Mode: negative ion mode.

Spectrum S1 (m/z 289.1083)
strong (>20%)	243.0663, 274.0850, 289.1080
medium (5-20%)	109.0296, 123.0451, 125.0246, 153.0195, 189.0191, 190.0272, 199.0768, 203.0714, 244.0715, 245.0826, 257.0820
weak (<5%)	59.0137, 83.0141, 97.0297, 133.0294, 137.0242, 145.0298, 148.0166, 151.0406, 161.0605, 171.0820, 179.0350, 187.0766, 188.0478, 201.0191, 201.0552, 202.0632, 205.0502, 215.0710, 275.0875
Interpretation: Ion C16H17O5-, likely [M-H]- of C16H18O5; structure open. CE 27.5.
Assigned peaks: 109.0296 C6H5O2-; 123.0451 C7H7O2-; 125.0246 C6H5O3-; 145.0298 C9H5O2-; 153.0195 C7H5O4-; 199.0768 C13H11O2-; 203.0714 C12H11O3-; 243.0663 C14H11O4-; 245.0826 C14H13O4-; 257.0820 C15H13O4-; 274.0850 C15H14O5-•; 289.1080 precursor

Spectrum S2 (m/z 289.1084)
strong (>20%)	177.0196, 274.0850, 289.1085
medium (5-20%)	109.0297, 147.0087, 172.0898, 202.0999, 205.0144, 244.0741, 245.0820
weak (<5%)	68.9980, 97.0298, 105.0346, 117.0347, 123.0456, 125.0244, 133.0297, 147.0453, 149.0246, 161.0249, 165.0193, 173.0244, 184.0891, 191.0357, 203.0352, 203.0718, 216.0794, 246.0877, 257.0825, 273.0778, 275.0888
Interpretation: Ion C16H17O5-, likely [M-H]- of C16H18O5; structure open. CE 27.5.
Assigned peaks: 109.0297 C6H5O2-; 117.0347 C8H5O-; 177.0196 C9H5O4-; 244.0741 C14H12O4-•; 245.0820 C14H13O4-; 274.0850 C15H14O5-•; 289.1085 precursor

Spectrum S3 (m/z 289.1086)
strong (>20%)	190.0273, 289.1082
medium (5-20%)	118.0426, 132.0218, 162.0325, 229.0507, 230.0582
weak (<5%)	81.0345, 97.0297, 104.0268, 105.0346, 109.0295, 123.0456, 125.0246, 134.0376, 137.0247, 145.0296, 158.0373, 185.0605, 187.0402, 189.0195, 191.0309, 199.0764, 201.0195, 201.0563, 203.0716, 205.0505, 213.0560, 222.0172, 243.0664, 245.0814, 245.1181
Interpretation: Ion C16H17O5-, likely [M-H]- of C16H18O5; structure open. CE 27.5.
Assigned peaks: 105.0346 C7H5O-; 109.0295 C6H5O2-; 118.0426 C8H6O-•; 123.0456 C7H7O2-; 162.0325 C9H6O3-•; 185.0605 C12H9O2-; 190.0273 C10H6O4-•; 199.0764 C13H11O2-; 229.0507 C13H9O4-; 230.0582 C13H10O4-•; 243.0664 C14H11O4-; 245.0814 C14H13O4-; 245.1181 C15H17O3-; 289.1082 precursor

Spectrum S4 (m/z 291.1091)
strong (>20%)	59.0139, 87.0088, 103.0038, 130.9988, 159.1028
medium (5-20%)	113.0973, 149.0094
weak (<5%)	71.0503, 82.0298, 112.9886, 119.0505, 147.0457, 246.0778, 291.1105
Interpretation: The ion is C12H19O8-. CE 27.5.
Assigned peaks: 59.0139 C2H3O2-; 71.0503 C4H7O-; 87.0088 C3H3O3-; 103.0038 C3H3O4-; 113.0973 C7H13O-; 130.9988 C4H3O5-; 149.0094 C4H5O6-; 159.1028 C8H15O3-; 291.1105 precursor

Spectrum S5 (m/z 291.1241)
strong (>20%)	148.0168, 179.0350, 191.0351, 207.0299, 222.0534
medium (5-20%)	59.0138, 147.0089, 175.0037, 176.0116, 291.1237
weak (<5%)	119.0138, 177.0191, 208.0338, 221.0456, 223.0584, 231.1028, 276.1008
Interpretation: Ion C16H19O5-, likely [M-H]- of C16H20O5; structure open. Class: Cinnamic acids and derivatives. CE 27.5.
Ranked candidates for C16H20O5 [M-H]-: COC(=O)C=Cc1cc(OCC=C(C)C)c(OC)cc1O (in silico): 0.08; Pleosporallin F, COc1c(C)c(OCC=C(C)C)cc2c1C(OC)OC2=O: 0.05; COC(=O)C=Cc1cc(OC)c(OCC=C(C)C)cc1O (in silico): 0.03; not listed: 0.84
Assigned peaks: 59.0138 C2H3O2-; 179.0350 C9H7O4-; 191.0351 C10H7O4-; 207.0299 C10H7O5-; 222.0534 C11H10O5-•; 291.1237 precursor

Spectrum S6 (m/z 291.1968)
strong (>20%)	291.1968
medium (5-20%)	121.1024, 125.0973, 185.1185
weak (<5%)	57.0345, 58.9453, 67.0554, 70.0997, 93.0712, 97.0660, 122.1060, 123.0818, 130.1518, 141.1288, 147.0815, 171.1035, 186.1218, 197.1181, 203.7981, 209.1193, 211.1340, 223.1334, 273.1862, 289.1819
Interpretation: The ion is C18H27O3-. Class: Fatty Acyls. CE 27.5.
Assigned peaks: 57.0345 C3H5O-; 93.0712 C7H9-; 97.0660 C6H9O-; 121.1024 C9H13-; 123.0818 C8H11O-; 125.0973 C8H13O-; 141.1288 C9H17O-; 147.0815 C10H11O-; 185.1185 C10H17O3-; 197.1181 C11H17O3-; 209.1193 C12H17O3-; 211.1340 C12H19O3-; 223.1334 C13H19O3-; 273.1862 C18H25O2-; 291.1968 precursor

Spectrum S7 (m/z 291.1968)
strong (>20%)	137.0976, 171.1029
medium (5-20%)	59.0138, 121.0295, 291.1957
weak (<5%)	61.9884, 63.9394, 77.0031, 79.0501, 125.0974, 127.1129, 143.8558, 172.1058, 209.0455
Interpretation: The ion is C18H27O3-. Class: Fatty Acyls. CE 27.5.
Assigned peaks: 59.0138 C2H3O2-; 121.0295 C7H5O2-; 137.0976 C9H13O-; 171.1029 C9H15O3-; 291.1957 precursor

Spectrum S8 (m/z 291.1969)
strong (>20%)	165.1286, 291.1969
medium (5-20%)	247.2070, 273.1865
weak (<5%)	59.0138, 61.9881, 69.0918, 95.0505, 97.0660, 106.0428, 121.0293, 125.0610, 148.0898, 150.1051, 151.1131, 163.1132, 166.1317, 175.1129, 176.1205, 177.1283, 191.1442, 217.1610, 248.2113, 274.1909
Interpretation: The ion is C18H27O3-. Class: Fatty Acyls. CE 27.5.
Assigned peaks: 163.1132 C11H15O-; 165.1286 C11H17O-; 191.1442 C13H19O-; 247.2070 C17H27O-; 273.1865 C18H25O2-; 291.1969 precursor

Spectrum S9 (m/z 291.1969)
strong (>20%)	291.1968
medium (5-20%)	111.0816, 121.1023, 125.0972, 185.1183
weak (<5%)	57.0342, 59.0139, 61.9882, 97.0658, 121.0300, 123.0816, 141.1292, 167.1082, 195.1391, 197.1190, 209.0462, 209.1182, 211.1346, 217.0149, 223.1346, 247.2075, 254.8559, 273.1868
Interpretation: The ion is C18H27O3-. Class: Fatty Acyls. CE 27.5.
Assigned peaks: 57.0342 C3H5O-; 59.0139 C2H3O2-; 97.0658 C6H9O-; 111.0816 C7H11O-; 121.0300 C7H5O2-; 121.1023 C9H13-; 123.0816 C8H11O-; 125.0972 C8H13O-; 141.1292 C9H17O-; 167.1082 C10H15O2-; 185.1183 C10H17O3-; 195.1391 C12H19O2-; 197.1190 C11H17O3-; 209.1182 C12H17O3-; 211.1346 C12H19O3-; 223.1346 C13H19O3-; 247.2075 C17H27O-; 273.1868 C18H25O2-; 291.1968 precursor

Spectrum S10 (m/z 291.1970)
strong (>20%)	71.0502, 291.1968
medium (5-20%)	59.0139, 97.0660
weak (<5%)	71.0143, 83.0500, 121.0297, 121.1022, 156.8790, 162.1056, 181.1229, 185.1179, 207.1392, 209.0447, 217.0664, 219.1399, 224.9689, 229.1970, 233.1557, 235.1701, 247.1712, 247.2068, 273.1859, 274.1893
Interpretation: The ion is C18H27O3-. Class: Fatty Acyls. CE 27.5.
Assigned peaks: 59.0139 C2H3O2-; 71.0502 C4H7O-; 83.0500 C5H7O-; 97.0660 C6H9O-; 121.0297 C7H5O2-; 121.1022 C9H13-; 181.1229 C11H17O2-; 185.1179 C10H17O3-; 207.1392 C13H19O2-; 219.1399 C14H19O2-; 229.1970 C17H25-; 233.1557 C15H21O2-; 235.1701 C15H23O2-; 247.1712 C16H23O2-; 247.2068 C17H27O-; 273.1859 C18H25O2-; 291.1968 precursor

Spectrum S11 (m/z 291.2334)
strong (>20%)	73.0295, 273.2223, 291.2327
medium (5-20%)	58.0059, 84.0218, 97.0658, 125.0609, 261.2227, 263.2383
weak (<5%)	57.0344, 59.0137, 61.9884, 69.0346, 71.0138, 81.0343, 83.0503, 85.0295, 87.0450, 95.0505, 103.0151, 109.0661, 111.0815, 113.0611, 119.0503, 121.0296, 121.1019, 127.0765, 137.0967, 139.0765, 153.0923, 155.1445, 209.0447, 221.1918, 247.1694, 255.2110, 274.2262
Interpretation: Ion C19H31O2-, likely [M-H]- of C19H32O2; structure open. CE 27.5.
Assigned peaks: 57.0344 C3H5O-; 59.0137 C2H3O2-; 69.0346 C4H5O-; 71.0138 C3H3O2-; 73.0295 C3H5O2-; 81.0343 C5H5O-; 83.0503 C5H7O-; 85.0295 C4H5O2-; 87.0450 C4H7O2-; 95.0505 C6H7O-; 97.0658 C6H9O-; 109.0661 C7H9O-; 111.0815 C7H11O-; 113.0611 C6H9O2-; 119.0503 C8H7O-; 121.0296 C7H5O2-; 121.1019 C9H13-; 125.0609 C7H9O2-; 127.0765 C7H11O2-; 137.0967 C9H13O-; 139.0765 C8H11O2-; 153.0923 C9H13O2-; 155.1445 C10H19O-; 221.1918 C15H25O-; 255.2110 C19H27-; 261.2227 C18H29O-; 263.2383 C18H31O-; 273.2223 C19H29O-; 291.2327 precursor

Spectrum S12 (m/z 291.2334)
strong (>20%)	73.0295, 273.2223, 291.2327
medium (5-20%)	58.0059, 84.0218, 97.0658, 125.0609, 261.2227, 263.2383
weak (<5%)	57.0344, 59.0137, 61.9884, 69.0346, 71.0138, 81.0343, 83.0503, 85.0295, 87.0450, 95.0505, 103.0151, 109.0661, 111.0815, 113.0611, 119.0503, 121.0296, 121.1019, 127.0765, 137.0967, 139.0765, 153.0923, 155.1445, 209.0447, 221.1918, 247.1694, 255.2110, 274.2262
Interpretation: Ion C19H31O2-, likely [M-H]- of C19H32O2; structure open. CE 27.5.
Assigned peaks: 57.0344 C3H5O-; 59.0137 C2H3O2-; 69.0346 C4H5O-; 71.0138 C3H3O2-; 73.0295 C3H5O2-; 81.0343 C5H5O-; 83.0503 C5H7O-; 85.0295 C4H5O2-; 87.0450 C4H7O2-; 95.0505 C6H7O-; 97.0658 C6H9O-; 109.0661 C7H9O-; 111.0815 C7H11O-; 113.0611 C6H9O2-; 119.0503 C8H7O-; 121.0296 C7H5O2-; 121.1019 C9H13-; 125.0609 C7H9O2-; 127.0765 C7H11O2-; 137.0967 C9H13O-; 139.0765 C8H11O2-; 153.0923 C9H13O2-; 155.1445 C10H19O-; 221.1918 C15H25O-; 255.2110 C19H27-; 261.2227 C18H29O-; 263.2383 C18H31O-; 273.2223 C19H29O-; 291.2327 precursor

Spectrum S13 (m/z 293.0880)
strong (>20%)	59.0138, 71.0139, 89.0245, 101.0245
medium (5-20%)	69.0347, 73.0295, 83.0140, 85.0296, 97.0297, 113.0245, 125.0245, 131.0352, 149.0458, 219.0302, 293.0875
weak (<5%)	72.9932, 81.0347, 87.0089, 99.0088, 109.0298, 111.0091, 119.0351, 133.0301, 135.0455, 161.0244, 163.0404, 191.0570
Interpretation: Ion C11H17O9-, likely [M-H]- of C11H18O9; structure open. Class: Organooxygen compounds. CE 27.5.
Assigned peaks: 59.0138 C2H3O2-; 69.0347 C4H5O-; 71.0139 C3H3O2-; 73.0295 C3H5O2-; 81.0347 C5H5O-; 83.0140 C4H3O2-; 85.0296 C4H5O2-; 87.0089 C3H3O3-; 89.0245 C3H5O3-; 97.0297 C5H5O2-; 101.0245 C4H5O3-; 113.0245 C5H5O3-; 119.0351 C4H7O4-; 125.0245 C6H5O3-; 131.0352 C5H7O4-; 149.0458 C5H9O5-; 191.0570 C7H11O6-; 293.0875 precursor

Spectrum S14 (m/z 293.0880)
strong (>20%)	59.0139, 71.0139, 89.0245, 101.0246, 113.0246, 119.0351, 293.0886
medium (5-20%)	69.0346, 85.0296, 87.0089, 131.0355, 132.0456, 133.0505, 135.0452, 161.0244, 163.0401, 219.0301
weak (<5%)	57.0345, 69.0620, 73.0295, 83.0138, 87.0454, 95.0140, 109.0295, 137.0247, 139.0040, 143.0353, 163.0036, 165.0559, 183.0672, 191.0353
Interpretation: Ion C11H17O9-, likely [M-H]- of C11H18O9; structure open. Class: Organooxygen compounds. CE 27.5.
Assigned peaks: 59.0139 C2H3O2-; 69.0346 C4H5O-; 71.0139 C3H3O2-; 83.0138 C4H3O2-; 85.0296 C4H5O2-; 87.0089 C3H3O3-; 89.0245 C3H5O3-; 101.0246 C4H5O3-; 113.0246 C5H5O3-; 119.0351 C4H7O4-; 131.0355 C5H7O4-; 133.0505 C5H9O4-; 135.0452 C8H7O2-; 161.0244 C9H5O3-; 163.0401 C9H7O3-; 191.0353 C10H7O4-; 293.0886 precursor

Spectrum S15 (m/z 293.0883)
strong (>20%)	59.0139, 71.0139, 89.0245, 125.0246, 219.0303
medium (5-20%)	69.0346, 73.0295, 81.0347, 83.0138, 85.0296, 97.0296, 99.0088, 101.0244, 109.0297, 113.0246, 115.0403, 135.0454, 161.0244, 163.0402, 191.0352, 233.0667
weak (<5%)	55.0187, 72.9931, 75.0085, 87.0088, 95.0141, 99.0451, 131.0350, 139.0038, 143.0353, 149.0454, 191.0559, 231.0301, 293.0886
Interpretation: The ion is C11H17O9-. Class: Organooxygen compounds. CE 27.5.
Assigned peaks: 59.0139 C2H3O2-; 69.0346 C4H5O-; 71.0139 C3H3O2-; 73.0295 C3H5O2-; 81.0347 C5H5O-; 83.0138 C4H3O2-; 85.0296 C4H5O2-; 89.0245 C3H5O3-; 97.0296 C5H5O2-; 99.0088 C4H3O3-; 101.0244 C4H5O3-; 109.0297 C6H5O2-; 113.0246 C5H5O3-; 115.0403 C5H7O3-; 125.0246 C6H5O3-; 131.0350 C5H7O4-; 135.0454 C8H7O2-; 143.0353 C6H7O4-; 161.0244 C9H5O3-; 163.0402 C9H7O3-; 191.0352 C10H7O4-; 233.0667 C9H13O7-; 293.0886 precursor

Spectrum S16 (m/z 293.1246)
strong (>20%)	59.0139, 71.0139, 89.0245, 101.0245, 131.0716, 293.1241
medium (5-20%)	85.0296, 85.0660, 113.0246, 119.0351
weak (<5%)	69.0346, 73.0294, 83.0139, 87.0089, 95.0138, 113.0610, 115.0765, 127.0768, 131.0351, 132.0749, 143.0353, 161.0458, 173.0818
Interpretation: Ion C12H21O8-, likely [M-H]- of C12H22O8; structure open. CE 27.5.
Assigned peaks: 59.0139 C2H3O2-; 69.0346 C4H5O-; 71.0139 C3H3O2-; 83.0139 C4H3O2-; 85.0296 C4H5O2-; 85.0660 C5H9O-; 87.0089 C3H3O3-; 89.0245 C3H5O3-; 101.0245 C4H5O3-; 113.0246 C5H5O3-; 113.0610 C6H9O2-; 119.0351 C4H7O4-; 131.0716 C6H11O3-; 293.1241 precursor

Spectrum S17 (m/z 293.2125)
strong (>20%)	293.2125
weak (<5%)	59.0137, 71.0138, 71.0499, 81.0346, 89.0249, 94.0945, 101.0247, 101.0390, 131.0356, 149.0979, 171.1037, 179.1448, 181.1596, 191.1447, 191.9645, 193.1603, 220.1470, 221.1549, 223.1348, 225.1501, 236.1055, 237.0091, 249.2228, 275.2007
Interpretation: The ion is C18H29O3-. CE 27.5.
Assigned peaks: 59.0137 C2H3O2-; 71.0138 C3H3O2-; 71.0499 C4H7O-; 81.0346 C5H5O-; 89.0249 C3H5O3-; 101.0247 C4H5O3-; 101.0390 C8H5-; 149.0979 C10H13O-; 171.1037 C9H15O3-; 179.1448 C12H19O-; 181.1596 C12H21O-; 191.1447 C13H19O-; 193.1603 C13H21O-; 220.1470 C14H20O2-•; 221.1549 C14H21O2-; 223.1348 C13H19O3-; 225.1501 C13H21O3-; 249.2228 C17H29O-; 275.2007 C18H27O2-; 293.2125 precursor

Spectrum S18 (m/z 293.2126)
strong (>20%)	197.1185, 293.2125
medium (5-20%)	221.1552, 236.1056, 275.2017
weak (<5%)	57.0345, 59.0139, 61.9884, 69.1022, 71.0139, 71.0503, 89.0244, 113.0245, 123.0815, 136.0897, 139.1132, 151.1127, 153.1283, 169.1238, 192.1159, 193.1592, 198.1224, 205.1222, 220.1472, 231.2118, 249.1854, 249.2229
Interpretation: The ion is C18H29O3-. Class: Fatty Acyls. CE 27.5.
Assigned peaks: 59.0139 C2H3O2-; 71.0139 C3H3O2-; 89.0244 C3H5O3-; 113.0245 C5H5O3-; 151.1127 C10H15O-; 169.1238 C10H17O2-; 193.1592 C13H21O-; 197.1185 C11H17O3-; 220.1472 C14H20O2-•; 221.1552 C14H21O2-; 231.2118 C17H27-; 275.2017 C18H27O2-; 293.2125 precursor

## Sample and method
Species named by the depositors: Clematis chinensis
MS platform: Q Exactive
Data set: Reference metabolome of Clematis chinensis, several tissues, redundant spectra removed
